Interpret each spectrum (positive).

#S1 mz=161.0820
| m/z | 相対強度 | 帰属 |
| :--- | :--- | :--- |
| 54.034 | 10 | C3H4N+ |
| 66.034 | 4 | C4H4N+ |
| 67.029 | 7 | C3H3N2+ |
| 68.050 | 38 | C4H6N+ |
| 69.045 | 9 | C3H5N2+ |
| 79.029 | 15 | C4H3N2+ |
| 92.049 | 10 | C6H6N+ |
| 93.045 | 69 | C5H5N2+ |
| 94.040 | 4 | C4H4N3+ |
| 95.060 | 20 | C5H7N2+ |
| 96.044 | 28 |  |
| 105.045 | 4 | C6H5N2+ |
| 107.060 | 6 | C6H7N2+ |
| 108.056 | 7 | C5H6N3+ |
| 111.055 | 11 |  |
| 119.060 | 23 | C7H7N2+ |
| 120.056 | 91 | C6H6N3+ |
| 121.064 | 28 | C6H7N3+• |
| 134.071 | 19 | C7H8N3+ |
| 136.051 | 5 |  |
| 161.082 | 100 | C8H9N4+ precursor |
Identity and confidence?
The ion is C8H9N4+. (p = 1.00). It comes off at 0.4 min.

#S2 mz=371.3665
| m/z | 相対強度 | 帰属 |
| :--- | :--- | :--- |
| 55.055 | 7 | C4H7+ |
| 57.070 | 11 | C4H9+ |
| 67.055 | 20 | C5H7+ |
| 69.070 | 27 | C5H9+ |
| 71.086 | 12 | C5H11+ |
| 81.070 | 71 | C6H9+ |
| 83.086 | 31 | C6H11+ |
| 89.060 | 12 |  |
| 93.070 | 13 | C7H9+ |
| 95.086 | 100 | C7H11+ |
| 97.101 | 25 | C7H13+ |
| 107.086 | 23 | C8H11+ |
| 109.101 | 80 | C8H13+ |
| 111.117 | 20 | C8H15+ |
| 121.101 | 39 |  |
| 123.117 | 41 | C9H15+ |
| 135.117 | 54 |  |
| 137.133 | 22 | C10H17+ |
| 147.117 | 10 | C11H15+ |
| 149.133 | 53 | C11H17+ |
| 151.148 | 17 | C11H19+ |
| 161.133 | 7 | C12H17+ |
| 163.148 | 37 | C12H19+ |
| 165.164 | 12 | C12H21+ |
| 175.148 | 8 | C13H19+ |
| 177.164 | 18 | C13H21+ |
| 179.179 | 7 | C13H23+ |
| 189.164 | 14 | C14H21+ |
| 191.180 | 9 | C14H23+ |
| 193.195 | 7 | C14H25+ |
| 203.179 | 18 | C15H23+ |
| 205.195 | 10 | C15H25+ |
| 207.212 | 10 | C15H27+ |
| 217.195 | 9 | C16H25+ |
| 261.257 | 10 | C19H33+ |
| 371.367 | 49 | C27H47+ precursor |
What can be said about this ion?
The ion is C27H47+. (p = 1.00). It comes off at 0.4 min.

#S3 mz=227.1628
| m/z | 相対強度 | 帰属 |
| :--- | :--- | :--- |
| 55.055 | 39 | C4H7+ |
| 57.070 | 43 | C4H9+ |
| 67.055 | 15 | C5H7+ |
| 69.070 | 100 | C5H9+ |
| 71.049 | 30 | C4H7O+ |
| 71.086 | 31 | C5H11+ |
| 79.054 | 27 | C6H7+ |
| 81.070 | 35 | C6H9+ |
| 83.086 | 67 | C6H11+ |
| 93.070 | 42 | C7H9+ |
| 95.049 | 15 | C6H7O+ |
| 95.085 | 32 | C7H11+ |
| 97.065 | 13 | C6H9O+ |
| 97.101 | 61 | C7H13+ |
| 99.044 | 13 | C5H7O2+ |
| 107.085 | 41 | C8H11+ |
| 109.101 | 58 | C8H13+ |
| 111.117 | 13 | C8H15+ |
| 121.101 | 56 |  |
| 123.080 | 40 | C8H11O+ |
| 125.096 | 42 | C8H13O+ |
| 127.112 | 16 | C8H15O+ |
| 133.101 | 16 |  |
| 135.080 | 27 |  |
| 135.117 | 31 |  |
| 139.112 | 13 | C9H15O+ |
| 149.096 | 11 | C10H13O+ |
| 149.132 | 14 | C11H17+ |
| 151.112 | 28 | C10H15O+ |
| 155.070 | 13 | C8H11O3+ |
| 167.070 | 14 |  |
| 167.106 | 29 | C10H15O2+ |
| 181.049 | 33 |  |
| 181.122 | 14 | C11H17O2+ |
| 209.118 | 14 |  |
| 209.153 | 27 | C13H21O2+ |
Which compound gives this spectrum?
Tentative composition C13H23O3+. (p = 0.75). It comes off at 0.4 min.

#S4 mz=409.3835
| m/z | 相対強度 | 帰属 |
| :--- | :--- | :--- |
| 57.070 | 6 | C4H9+ |
| 67.055 | 7 | C5H7+ |
| 69.070 | 26 | C5H9+ |
| 71.086 | 5 | C5H11+ |
| 81.070 | 53 | C6H9+ |
| 83.086 | 6 | C6H11+ |
| 93.070 | 20 | C7H9+ |
| 95.086 | 100 | C7H11+ |
| 97.101 | 16 | C7H13+ |
| 107.085 | 39 | C8H11+ |
| 109.101 | 85 | C8H13+ |
| 111.117 | 9 | C8H15+ |
| 119.086 | 21 | C9H11+ |
| 121.101 | 50 |  |
| 123.117 | 39 | C9H15+ |
| 133.101 | 20 |  |
| 135.117 | 43 |  |
| 137.132 | 40 | C10H17+ |
| 145.102 | 6 | C11H13+ |
| 147.117 | 23 | C11H15+ |
| 149.133 | 85 | C11H17+ |
| 161.132 | 17 | C12H17+ |
| 163.148 | 30 | C12H19+ |
| 175.149 | 10 | C13H19+ |
| 177.164 | 20 | C13H21+ |
| 187.147 | 6 | C14H19+ |
| 189.164 | 10 | C14H21+ |
| 191.179 | 67 | C14H23+ |
| 201.164 | 6 | C15H21+ |
| 203.180 | 20 | C15H23+ |
| 205.196 | 19 | C15H25+ |
| 217.194 | 19 | C16H25+ |
| 219.209 | 7 |  |
| 231.211 | 21 | C17H27+ |
| 259.242 | 6 | C19H31+ |
| 409.388 | 33 | C30H49+ precursor |
What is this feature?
The ion is C30H49+. (p = 1.00). It comes off at 0.3 min.

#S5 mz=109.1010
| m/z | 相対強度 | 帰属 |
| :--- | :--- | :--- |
| 55.055 | 7 | C4H7+ |
| 56.014 | 24 |  |
| 67.029 | 86 |  |
| 67.055 | 100 | C5H7+ |
| 68.033 | 6 |  |
| 69.021 | 7 |  |
| 79.054 | 10 | C6H7+ |
| 81.034 | 8 |  |
| 81.070 | 31 | C6H9+ |
| 83.061 | 7 |  |
| 93.045 | 6 |  |
| 109.101 | 66 | C8H13+ precursor |
Annotation?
The ion is C8H13+. (p = 1.00). It comes off at 0.5 min.

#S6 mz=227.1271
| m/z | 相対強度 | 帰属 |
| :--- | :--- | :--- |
| 55.055 | 64 | C4H7+ |
| 57.070 | 59 | C4H9+ |
| 67.055 | 33 | C5H7+ |
| 69.070 | 100 | C5H9+ |
| 71.049 | 36 | C4H7O+ |
| 71.086 | 12 | C5H11+ |
| 81.070 | 48 | C6H9+ |
| 83.086 | 90 | C6H11+ |
| 93.070 | 41 | C7H9+ |
| 95.086 | 37 | C7H11+ |
| 97.065 | 12 | C6H9O+ |
| 97.101 | 85 | C7H13+ |
| 99.044 | 31 | C5H7O2+ |
| 107.086 | 55 | C8H11+ |
| 109.065 | 13 | C7H9O+ |
| 109.101 | 81 | C8H13+ |
| 111.080 | 16 | C7H11O+ |
| 111.117 | 34 | C8H15+ |
| 121.101 | 52 |  |
| 123.080 | 41 | C8H11O+ |
| 125.096 | 53 | C8H13O+ |
| 127.075 | 12 | C7H11O2+ |
| 127.112 | 12 | C8H15O+ |
| 131.085 | 14 | C10H11+ |
| 135.117 | 18 |  |
| 145.101 | 14 | C11H13+ |
| 149.132 | 13 | C11H17+ |
| 151.112 | 38 | C10H15O+ |
| 163.112 | 13 | C11H15O+ |
| 167.070 | 31 | C9H11O3+ |
| 167.107 | 35 | C10H15O2+ |
| 181.049 | 34 |  |
| 191.179 | 16 |  |
| 209.081 | 14 |  |
| 209.154 | 38 |  |
| 227.128 | 38 | C12H19O4+ precursor |
What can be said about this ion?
The ion is C12H19O4+. (p = 0.99). It comes off at 0.3 min.

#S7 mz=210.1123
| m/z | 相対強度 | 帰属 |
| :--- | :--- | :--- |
| 55.055 | 16 | C4H7+ |
| 59.050 | 3 | C3H7O+ |
| 70.065 | 9 | C4H8N+ |
| 81.034 | 4 | C5H5O+ |
| 83.049 | 9 | C5H7O+ |
| 84.044 | 3 | C4H6NO+ |
| 87.044 | 5 | C4H7O2+ |
| 101.060 | 31 | C5H9O2+ |
| 110.060 | 66 | C6H8NO+ |
| 113.964 | 3 |  |
| 124.076 | 5 | C7H10NO+ |
| 163.059 | 8 |  |
| 164.070 | 5 | C9H10NO2+ |
| 164.107 | 22 | C10H14NO+ |
| 192.065 | 4 |  |
| 192.102 | 9 | C11H14NO2+ |
| 193.097 | 4 |  |
| 193.134 | 29 |  |
| 210.112 | 100 | C11H16NO3+ precursor |
Which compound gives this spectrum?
The ion is C11H16NO3+. (p = 0.99). It comes off at 0.5 min.
Structure candidates for C11H15NO3 [M+H]+, most likely first: 0.06 5-(4-methyl-2-oxo-1-pyridinyl)pentanoic acid, Cc1ccn(CCCCC(=O)O)c(=O)c1 | 0.04 5-(3-methyl-2-oxo-1-pyridinyl)pentanoic acid, Cc1cccn(CCCCC(=O)O)c1=O | 0.90 none of these

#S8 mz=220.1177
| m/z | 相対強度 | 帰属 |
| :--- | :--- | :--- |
| 60.045 | 37 | C2H6NO+ |
| 69.070 | 4 | C5H9+ |
| 72.045 | 8 | C3H6NO+ |
| 85.065 | 8 | C5H9O+ |
| 86.097 | 28 | C5H12N+ |
| 90.055 | 100 | C3H8NO2+ |
| 95.049 | 4 | C6H7O+ |
| 98.024 | 8 | C4H4NO2+ |
| 103.075 | 7 | C5H11O2+ |
| 111.044 | 7 | C6H7O2+ |
| 116.034 | 15 | C4H6NO3+ |
| 124.076 | 11 | C7H10NO+ |
| 132.102 | 30 | C6H14NO2+ |
| 139.075 | 12 | C8H11O2+ |
| 142.086 | 6 | C7H12NO2+ |
| 167.070 | 9 | C9H11O3+ |
| 173.129 | 23 |  |
| 184.097 | 23 | C9H14NO3+ |
| 185.081 | 8 | C9H13O4+ |
| 202.107 | 30 | C9H16NO4+ |
| 220.118 | 24 | C9H18NO5+ precursor |
Annotation?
The ion is C9H18NO5+. (p = 1.00). It comes off at 0.6 min.

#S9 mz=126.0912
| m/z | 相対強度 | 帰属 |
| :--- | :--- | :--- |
| 55.018 | 9 | C3H3O+ |
| 55.055 | 100 | C4H7+ |
| 56.050 | 4 | C3H6N+ |
| 57.034 | 13 | C3H5O+ |
| 57.070 | 9 | C4H9+ |
| 67.055 | 26 | C5H7+ |
| 69.034 | 18 | C4H5O+ |
| 69.070 | 50 | C5H9+ |
| 69.993 | 35 |  |
| 71.050 | 11 | C4H7O+ |
| 79.054 | 26 | C6H7+ |
| 81.034 | 13 | C5H5O+ |
| 81.070 | 67 | C6H9+ |
| 83.049 | 21 | C5H7O+ |
| 83.086 | 49 | C6H11+ |
| 84.045 | 5 | C4H6NO+ |
| 84.056 | 9 |  |
| 85.065 | 12 | C5H9O+ |
| 97.028 | 4 |  |
| 97.065 | 13 | C6H9O+ |
| 97.076 | 19 |  |
| 97.101 | 8 |  |
| 98.060 | 5 | C5H8NO+ |
| 99.044 | 5 |  |
| 107.049 | 8 |  |
| 107.085 | 16 |  |
| 108.081 | 11 | C7H10N+ |
| 109.028 | 9 |  |
| 109.065 | 27 | C7H9O+ |
| 109.076 | 5 |  |
| 109.101 | 19 |  |
| 126.091 | 99 | C7H12NO+ precursor |
What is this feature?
The ion is C7H12NO+. (p = 1.00). It comes off at 0.3 min.

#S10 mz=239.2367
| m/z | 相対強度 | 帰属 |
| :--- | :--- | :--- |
| 55.055 | 18 | C4H7+ |
| 57.070 | 100 | C4H9+ |
| 67.055 | 32 | C5H7+ |
| 69.070 | 23 | C5H9+ |
| 71.049 | 4 | C4H7O+ |
| 71.086 | 61 | C5H11+ |
| 81.070 | 54 | C6H9+ |
| 83.086 | 32 | C6H11+ |
| 85.065 | 5 | C5H9O+ |
| 85.101 | 33 | C6H13+ |
| 89.060 | 9 |  |
| 93.070 | 4 | C7H9+ |
| 95.049 | 12 |  |
| 95.086 | 82 | C7H11+ |
| 97.101 | 18 | C7H13+ |
| 107.086 | 5 | C8H11+ |
| 109.065 | 10 |  |
| 109.101 | 38 | C8H13+ |
| 123.080 | 4 |  |
| 123.117 | 16 | C9H15+ |
| 147.117 | 4 |  |
Best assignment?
The ion is C16H31O+. (p = 1.00). It comes off at 0.4 min.

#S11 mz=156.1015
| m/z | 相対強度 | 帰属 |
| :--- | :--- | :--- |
| 55.055 | 26 | C4H7+ |
| 57.034 | 15 | C3H5O+ |
| 57.070 | 8 | C4H9+ |
| 67.055 | 44 | C5H7+ |
| 69.034 | 8 | C4H5O+ |
| 69.070 | 48 | C5H9+ |
| 71.050 | 12 | C4H7O+ |
| 71.086 | 6 | C5H11+ |
| 79.054 | 3 | C6H7+ |
| 81.034 | 6 | C5H5O+ |
| 81.070 | 28 | C6H9+ |
| 83.049 | 8 | C5H7O+ |
| 83.086 | 16 | C6H11+ |
| 85.029 | 4 | C4H5O2+ |
| 93.070 | 19 | C7H9+ |
| 95.049 | 18 | C6H7O+ |
| 95.086 | 61 | C7H11+ |
| 96.089 | 4 |  |
| 97.065 | 33 | C6H9O+ |
| 97.101 | 10 | C7H13+ |
| 99.044 | 7 | C5H7O2+ |
| 99.081 | 4 | C6H11O+ |
| 109.065 | 7 | C7H9O+ |
| 109.101 | 30 |  |
| 110.060 | 10 | C6H8NO+ |
| 110.096 | 10 | C7H12N+ |
| 111.044 | 9 | C6H7O2+ |
| 111.080 | 15 | C7H11O+ |
| 113.060 | 9 | C6H9O2+ |
| 119.085 | 3 |  |
| 126.091 | 9 | C7H12NO+ |
| 137.096 | 8 |  |
| 138.091 | 19 | C8H12NO+ |
| 139.076 | 12 | C8H11O2+ |
| 139.112 | 3 |  |
| 156.102 | 100 | C8H14NO2+ precursor |
What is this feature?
The ion is C8H14NO2+. (p = 0.99). It comes off at 0.5 min.

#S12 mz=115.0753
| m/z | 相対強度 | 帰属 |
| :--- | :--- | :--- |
| 55.055 | 28 | C4H7+ |
| 69.034 | 9 | C4H5O+ |
| 69.070 | 100 | C5H9+ |
| 73.065 | 17 | C4H9O+ |
| 87.044 | 7 | C4H7O2+ |
| 97.065 | 24 | C6H9O+ |
| 115.076 | 12 | C6H11O2+ precursor |
Best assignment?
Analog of Mevalolactone (CC1(O)CCOC(=O)C1); mass difference -15.9949, -O. Likely C6H10O2, observed as [M+H]+. Suggests one oxygen fewer (a deoxy form). The link is tentative. It comes off at 0.4 min.

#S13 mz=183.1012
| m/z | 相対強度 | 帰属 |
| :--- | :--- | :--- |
| 55.055 | 15 | C4H7+ |
| 57.070 | 14 | C4H9+ |
| 67.055 | 25 | C5H7+ |
| 69.070 | 6 | C5H9+ |
| 71.049 | 14 | C4H7O+ |
| 79.054 | 5 | C6H7+ |
| 81.070 | 36 | C6H9+ |
| 85.029 | 7 | C4H5O2+ |
| 85.065 | 7 | C5H9O+ |
| 93.070 | 32 | C7H9+ |
| 95.049 | 94 | C6H7O+ |
| 95.086 | 68 | C7H11+ |
| 97.065 | 35 | C6H9O+ |
| 99.044 | 43 | C5H7O2+ |
| 105.033 | 6 | C7H5O+ |
| 105.070 | 9 | C8H9+ |
| 109.065 | 16 | C7H9O+ |
| 109.101 | 23 | C8H13+ |
| 119.085 | 25 | C9H11+ |
| 121.101 | 5 |  |
| 123.044 | 100 | C7H7O2+ |
| 123.080 | 60 | C8H11O+ |
| 123.117 | 6 |  |
| 125.060 | 75 | C7H9O2+ |
| 133.028 | 8 |  |
| 137.060 | 23 | C8H9O2+ |
| 137.096 | 58 | C9H13O+ |
| 140.047 | 20 | C7H8O3+• |
| 147.080 | 20 | C10H11O+ |
| 147.117 | 7 |  |
| 155.070 | 27 | C8H11O3+ |
| 155.107 | 15 | C9H15O2+ |
| 164.071 | 6 |  |
| 165.091 | 67 | C10H13O2+ |
| 169.049 | 8 |  |
| 183.102 | 39 | C10H15O3+ precursor |
Which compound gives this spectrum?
The ion is C10H15O3+. (p = 1.00). It comes off at 0.3 min.

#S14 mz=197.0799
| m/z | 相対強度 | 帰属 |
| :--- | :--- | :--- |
| 57.034 | 8 | C3H5O+ |
| 57.070 | 25 | C4H9+ |
| 67.055 | 23 | C5H7+ |
| 69.034 | 8 | C4H5O+ |
| 69.070 | 13 | C5H9+ |
| 71.049 | 9 | C4H7O+ |
| 71.086 | 9 |  |
| 73.029 | 24 | C3H5O2+ |
| 81.070 | 40 | C6H9+ |
| 83.085 | 9 | C6H11+ |
| 91.054 | 11 | C7H7+ |
| 93.070 | 13 | C7H9+ |
| 95.049 | 15 | C6H7O+ |
| 95.086 | 51 | C7H11+ |
| 97.065 | 12 | C6H9O+ |
| 99.044 | 13 | C5H7O2+ |
| 105.070 | 7 | C8H9+ |
| 107.085 | 26 | C8H11+ |
| 109.065 | 55 | C7H9O+ |
| 109.101 | 48 | C8H13+ |
| 119.085 | 8 | C9H11+ |
| 123.080 | 12 | C8H11O+ |
| 125.060 | 27 | C7H9O2+ |
| 133.101 | 39 |  |
| 137.060 | 47 | C8H9O2+ |
| 137.096 | 30 |  |
| 151.039 | 100 | C8H7O3+ |
| 151.076 | 20 | C9H11O2+ |
| 151.112 | 24 |  |
| 153.091 | 9 | C9H13O2+ |
| 161.096 | 10 |  |
| 161.133 | 12 |  |
| 179.070 | 32 | C10H11O3+ |
| 179.106 | 53 |  |
| 179.142 | 9 |  |
| 197.081 | 14 | C10H13O4+ precursor |
Which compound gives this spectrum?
Ion C10H13O4+, likely [M+H]+ of C10H12O4; structure open. (p = 0.92). It comes off at 0.4 min.

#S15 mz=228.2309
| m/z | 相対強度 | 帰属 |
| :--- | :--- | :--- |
| 55.055 | 10 | C4H7+ |
| 57.070 | 5 | C4H9+ |
| 60.917 | 2 |  |
| 65.999 | 2 |  |
| 67.055 | 10 | C5H7+ |
| 69.070 | 20 | C5H9+ |
| 71.049 | 3 | C4H7O+ |
| 71.086 | 6 | C5H11+ |
| 81.070 | 12 | C6H9+ |
| 83.086 | 18 | C6H11+ |
| 93.070 | 11 | C7H9+ |
| 95.086 | 11 | C7H11+ |
| 97.065 | 5 | C6H9O+ |
| 97.101 | 13 | C7H13+ |
| 99.044 | 9 |  |
| 107.086 | 5 | C8H11+ |
| 109.065 | 3 |  |
| 109.101 | 21 | C8H13+ |
| 111.080 | 5 | C7H11O+ |
| 121.102 | 5 |  |
| 123.080 | 4 |  |
| 123.117 | 3 | C9H15+ |
| 125.096 | 5 | C8H13O+ |
| 127.111 | 3 | C8H15O+ |
| 135.080 | 4 |  |
| 135.117 | 2 |  |
| 137.095 | 2 |  |
| 145.101 | 3 |  |
| 149.096 | 2 |  |
| 149.133 | 3 |  |
| 151.111 | 3 |  |
| 167.108 | 4 |  |
| 173.132 | 4 |  |
| 209.155 | 3 |  |
| 228.232 | 100 | C14H30NO+ precursor |
Which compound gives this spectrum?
The ion is C14H30NO+. (p = 0.95). It comes off at 0.3 min.

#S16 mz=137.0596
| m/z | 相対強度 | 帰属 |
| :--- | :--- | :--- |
| 55.935 | 4 |  |
| 56.965 | 4 |  |
| 57.070 | 2 |  |
| 59.050 | 1 |  |
| 67.055 | 6 | C5H7+ |
| 72.937 | 2 |  |
| 79.054 | 4 | C6H7+ |
| 80.050 | 9 |  |
| 81.034 | 1 | C5H5O+ |
| 81.070 | 8 | C6H9+ |
| 88.968 | 2 |  |
| 90.948 | 1 |  |
| 91.054 | 12 | C7H7+ |
| 93.070 | 3 | C7H9+ |
| 94.041 | 5 | C6H6O+• |
| 95.049 | 5 | C6H7O+ |
| 95.086 | 4 |  |
| 103.023 | 2 |  |
| 107.073 | 5 |  |
| 109.065 | 5 | C7H9O+ |
| 109.101 | 2 |  |
| 110.060 | 2 |  |
| 112.028 | 3 |  |
| 113.964 | 6 |  |
| 116.012 | 1 |  |
| 117.020 | 4 |  |
| 119.049 | 3 | C8H7O+ |
| 121.028 | 2 | C7H5O2+ |
| 121.089 | 2 |  |
| 122.036 | 18 | C7H6O2+• |
| 123.068 | 2 |  |
| 125.018 | 1 |  |
| 126.026 | 2 |  |
| 128.951 | 6 |  |
| 131.974 | 4 |  |
| 137.060 | 100 | C8H9O2+ precursor |
Identity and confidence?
The ion is C8H9O2+. (p = 0.99). It comes off at 0.5 min.
Structure candidates for C8H8O2 [M+H]+, most likely first: 0.08 3-(3-methylfuran-2-yl)prop-2-enal, Cc1ccoc1C=CC=O | 0.03 Benzyl formate, O=COCc1ccccc1 | 0.03 3-(5-Methyl-2-furyl)prop-2-enal, Cc1ccc(C=CC=O)o1 | 0.86 none of these

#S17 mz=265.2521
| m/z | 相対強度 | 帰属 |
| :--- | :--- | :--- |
| 55.055 | 27 | C4H7+ |
| 57.070 | 35 | C4H9+ |
| 67.054 | 35 | C5H7+ |
| 69.070 | 75 | C5H9+ |
| 71.049 | 11 | C4H7O+ |
| 71.086 | 9 | C5H11+ |
| 81.070 | 66 | C6H9+ |
| 83.086 | 61 | C6H11+ |
| 85.065 | 9 | C5H9O+ |
| 85.101 | 9 | C6H13+ |
| 93.070 | 42 | C7H9+ |
| 95.050 | 6 | C6H7O+ |
| 95.086 | 87 | C7H11+ |
| 97.065 | 20 | C6H9O+ |
| 97.101 | 48 | C7H13+ |
| 99.044 | 11 |  |
| 105.070 | 6 | C8H9+ |
| 107.085 | 29 | C8H11+ |
| 109.101 | 52 | C8H13+ |
| 111.080 | 11 | C7H11O+ |
| 111.117 | 22 | C8H15+ |
| 121.101 | 63 |  |
| 123.117 | 21 | C9H15+ |
| 135.117 | 58 |  |
| 137.132 | 11 | C10H17+ |
| 149.096 | 6 |  |
| 149.133 | 34 | C11H17+ |
| 151.147 | 7 | C11H19+ |
| 163.148 | 23 | C12H19+ |
| 165.091 | 6 |  |
| 165.163 | 6 | C12H21+ |
| 177.163 | 7 | C13H21+ |
| 191.180 | 9 | C14H23+ |
| 247.133 | 10 |  |
| 247.242 | 63 | C18H31+ |
| 265.252 | 100 | C18H33O+ precursor |
Identity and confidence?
The ion is C18H33O+. (p = 1.00). It comes off at 0.4 min.

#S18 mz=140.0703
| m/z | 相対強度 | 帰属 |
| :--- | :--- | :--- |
| 55.055 | 15 | C4H7+ |
| 58.029 | 5 | C2H4NO+ |
| 65.039 | 4 | C5H5+ |
| 67.055 | 26 | C5H7+ |
| 69.070 | 15 | C5H9+ |
| 69.993 | 8 | C2NO2+ |
| 71.049 | 5 | C4H7O+ |
| 79.054 | 8 | C6H7+ |
| 81.021 | 25 | C4H3NO+• |
| 81.070 | 15 | C6H9+ |
| 83.049 | 7 | C5H7O+ |
| 83.085 | 6 |  |
| 84.044 | 4 | C4H6NO+ |
| 84.081 | 6 | C5H10N+ |
| 93.057 | 4 |  |
| 93.070 | 11 |  |
| 94.065 | 33 | C6H8N+ |
| 95.049 | 33 | C6H7O+ |
| 95.086 | 29 |  |
| 97.065 | 25 | C6H9O+ |
| 99.031 | 7 |  |
| 109.028 | 5 | C6H5O2+ |
| 111.044 | 16 | C6H7O2+ |
| 112.076 | 22 | C6H10NO+ |
| 113.060 | 4 | C6H9O2+ |
| 121.101 | 4 |  |
| 122.060 | 100 | C7H8NO+ |
| 123.044 | 5 | C7H7O2+ |
| 123.063 | 4 |  |
| 123.080 | 5 |  |
| 140.070 | 95 | C7H10NO2+ precursor |
Identity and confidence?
The ion is C7H10NO2+. (p = 0.98). It comes off at 0.2 min.

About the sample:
Organism or sample type: Homo sapiens
Acquired on: Q Exactive
Sample metadata: clinical group: healthy; method: C18 positive ESI, Q Exactive; extract: ethanol-water (9:1); material: feces
Study: Amerindians UrbanizationGradient
